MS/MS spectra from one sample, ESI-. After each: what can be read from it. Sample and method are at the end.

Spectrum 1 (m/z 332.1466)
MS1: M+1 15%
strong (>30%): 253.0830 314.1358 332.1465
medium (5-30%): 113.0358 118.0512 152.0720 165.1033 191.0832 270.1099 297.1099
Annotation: Ion formula C13H22N3O7-; adduct and structure open. (p = 1.00). RT 1.5 min. Energy setting: 30.

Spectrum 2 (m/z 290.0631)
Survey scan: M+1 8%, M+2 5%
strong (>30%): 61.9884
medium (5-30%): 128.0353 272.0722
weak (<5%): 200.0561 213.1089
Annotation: The ion is best explained as C9H12N3O8-. RT 1.5 min. Energy setting: 30.

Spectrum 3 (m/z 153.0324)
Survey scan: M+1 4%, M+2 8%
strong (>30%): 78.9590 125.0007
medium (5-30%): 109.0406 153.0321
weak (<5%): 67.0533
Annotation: Ion C4H10O4P-, likely [M-H]- of C4H11O4P; structure open. (p = 0.91). RT 1.6 min. Energy setting: 30.
Structure candidates for C4H11O4P [M-H]-, most likely first: Diethyl hydrogen phosphate, CCOP(=O)(O)OCC: 19%; none of these: 81%

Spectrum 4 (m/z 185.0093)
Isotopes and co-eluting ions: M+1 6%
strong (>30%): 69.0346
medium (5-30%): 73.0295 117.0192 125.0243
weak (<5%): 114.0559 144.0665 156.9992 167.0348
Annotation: Ion C7H5O6-, likely [M-H]- of C7H6O6; structure open. (p = 0.96). RT 1.5 min. Energy setting: 30.
Structure candidates for C7H6O6 [M-H]-, most likely first: 3-Fumarylpyruvic acid, O=C(O)C=CC(=O)CC(=O)C(=O)O: 22%; 2-hydroxy-3-(3-oxoprop-1-enyl)but-2-enedioic acid, O=CC=CC(C(=O)O)=C(O)C(=O)O: 5%; 3-Carboxy-cis,cis-muconic acid, O=C(O)C=CC(=CC(=O)O)C(=O)O: 4%; 1,5-dioxonane-2,4,6,9-tetrone, O=C1CCC(=O)OC(=O)CC(=O)O1: 4%; none of these: 65%

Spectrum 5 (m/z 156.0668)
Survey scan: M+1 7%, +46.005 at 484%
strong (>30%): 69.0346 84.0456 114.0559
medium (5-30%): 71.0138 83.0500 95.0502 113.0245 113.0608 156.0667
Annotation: Ion formula C7H10NO3-; adduct and structure open. (p = 1.00). RT 1.6 min. Energy setting: 30.

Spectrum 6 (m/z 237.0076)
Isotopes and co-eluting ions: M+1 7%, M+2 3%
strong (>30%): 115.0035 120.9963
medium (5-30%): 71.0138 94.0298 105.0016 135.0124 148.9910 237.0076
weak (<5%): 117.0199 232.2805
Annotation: Ion formula C7H9O7S-; adduct and structure open. (p = 1.00). RT 1.5 min. Energy setting: 30.

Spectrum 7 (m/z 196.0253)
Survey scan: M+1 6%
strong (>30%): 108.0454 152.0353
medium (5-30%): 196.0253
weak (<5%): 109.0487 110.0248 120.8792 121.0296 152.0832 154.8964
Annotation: Ion C8H6NO5-, likely [M-H]- of C8H7NO5; structure open. (p = 0.93). RT 1.5 min. Energy setting: 30.
Structure candidates for C8H7NO5 [M-H]-, most likely first: Ichiba acid, Cc1ncc(C(=O)O)c(C(=O)O)c1O: 22%; none of these: 78%

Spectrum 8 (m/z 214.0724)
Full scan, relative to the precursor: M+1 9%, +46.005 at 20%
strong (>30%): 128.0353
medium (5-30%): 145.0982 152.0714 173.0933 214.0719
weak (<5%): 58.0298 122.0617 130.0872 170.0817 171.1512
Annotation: Ion C9H12NO5-, likely [M-H]- of C9H13NO5; structure open. (p = 0.97). RT 1.6 min. Energy setting: 30.

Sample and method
Acquired on: Thermo Scientific Q Exactive Plus
Accession: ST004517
